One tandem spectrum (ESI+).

Scan(Spectrum=1, PrecursorMz=347.1856, Charge="1+", moz=np.array([81.070, 93.070, 95.086, 105.070, 107.086, 109.065, 119.086, 121.101, 133.101, 135.081, 145.101, 147.117, 149.096, 157.102, 159.117, 171.117, 187.112, 199.113, 227.143, 241.159, 269.154, 283.170, 287.165, 301.180, 311.165, 329.175, 329.212, 347.185]), h=np.array([224, 179, 197, 182, 252, 159, 227, 167, 228, 165, 237, 174, 159, 189, 193, 212, 164, 164, 157, 162, 219, 255, 231, 285, 210, 626, 182, 1000]), ann=["C6H9+", "C7H9+", "C7H11+", "C8H9+", "C8H11+", "C7H9O+", "C9H11+", "C9H13+", "C10H13+", "C9H11O+", "C11H13+", "C11H15+", "C10H13O+", "C12H13+", "C12H15+", "C13H15+", "C13H15O+", "C14H15O+", "C16H19O+", "C17H21O+", "C18H21O2+ (C2H6O3 lost)", "C19H23O2+ (CH2O2 + H2O lost)", "C18H23O3+ (C2H4O2 lost)", "C19H25O3+ (CH2O2 lost)", "C20H23O3+ (2 H2O lost)", "C20H25O4+ (H2O lost)", "", "precursor"])
Call: Composition C20H27O5+; not identified further. Estimated probability 1.00. It comes off at 507 s.

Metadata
Source given for the study: environmental samples
Instrument: Q Exactive
Study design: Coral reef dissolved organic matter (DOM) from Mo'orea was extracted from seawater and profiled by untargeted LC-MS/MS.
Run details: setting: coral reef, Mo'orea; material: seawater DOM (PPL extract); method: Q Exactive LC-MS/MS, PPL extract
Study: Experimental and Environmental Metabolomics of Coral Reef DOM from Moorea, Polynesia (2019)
